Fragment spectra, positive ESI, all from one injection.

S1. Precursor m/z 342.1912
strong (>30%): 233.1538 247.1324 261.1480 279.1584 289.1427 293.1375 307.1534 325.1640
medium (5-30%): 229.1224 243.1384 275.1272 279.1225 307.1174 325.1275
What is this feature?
Likely formula C17H24O6 ([M+NH4]+, ion C17H28NO6+). (p = 0.99). Elutes at 6.6 min.
Assigned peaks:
229.1224 = C15H17O2+
233.1538 = C15H21O2+
243.1384 = C16H19O2+ (CH9NO4 lost)
247.1324 = C15H19O3+ (C2H9NO3 lost)
261.1480 = C16H21O3+ (CH7NO3 lost)
275.1272 = C16H19O4+ (CH9NO2 lost)
279.1225 = C15H19O5+ (C2H9NO lost)
279.1584 = C16H23O4+ (CH5NO2 lost)
289.1427 = C17H21O4+ (2 H2O + NH3 lost)
293.1375 = C16H21O5+ (CH7NO lost)
307.1534 = C17H23O5+ (H2O + NH3 lost)
325.1640 = C17H25O6+ (NH3 lost)

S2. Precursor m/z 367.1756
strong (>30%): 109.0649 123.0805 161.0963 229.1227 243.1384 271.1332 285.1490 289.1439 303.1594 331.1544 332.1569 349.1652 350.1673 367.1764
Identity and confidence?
Likely formula C19H26O7 ([M+H]+, ion C19H27O7+). (p = 0.98). Elutes at 6.6 min.
Assigned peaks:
109.0649 = C7H9O+
123.0805 = C8H11O+
161.0963 = C11H13O+
229.1227 = C15H17O2+
243.1384 = C16H19O2+
271.1332 = C17H19O3+ (C2H8O4 lost)
285.1490 = C18H21O3+ (CH6O4 lost)
289.1439 = C17H21O4+ (C2H6O3 lost)
303.1594 = C18H23O4+ (CH2O2 + H2O lost)
331.1544 = C19H23O5+ (2 H2O lost)
349.1652 = C19H25O6+ (H2O lost)
367.1764 = precursor

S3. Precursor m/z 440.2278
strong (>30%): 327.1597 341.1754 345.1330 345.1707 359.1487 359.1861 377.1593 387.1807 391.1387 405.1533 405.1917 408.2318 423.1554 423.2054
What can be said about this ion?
Likely formula C22H30O8 ([M+NH4]+, ion C22H34NO8+). (p = 0.97). Elutes at 6.7 min.
Assigned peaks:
327.1597 = C20H23O4+
341.1754 = C21H25O4+ (CH9NO4 lost)
345.1330 = C19H21O6+ (C3H13NO2 lost)
345.1707 = C20H25O5+ (C2H9NO3 lost)
359.1487 = C20H23O6+ (C2H11NO2 lost)
359.1861 = C21H27O5+ (CH7NO3 lost)
377.1593 = C20H25O7+ (C2H9NO lost)
387.1807 = C22H27O6+ (2 H2O + NH3 lost)
405.1917 = C22H29O7+ (H2O + NH3 lost)

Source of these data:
Source given for the study: environmental samples
Acquired on: Q Exactive
Study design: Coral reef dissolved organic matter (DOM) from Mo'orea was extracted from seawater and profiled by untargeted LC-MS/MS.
Setting: coral reef, Mo'orea
Material: seawater DOM (PPL extract)
Method: Q Exactive LC-MS/MS, PPL extract
Data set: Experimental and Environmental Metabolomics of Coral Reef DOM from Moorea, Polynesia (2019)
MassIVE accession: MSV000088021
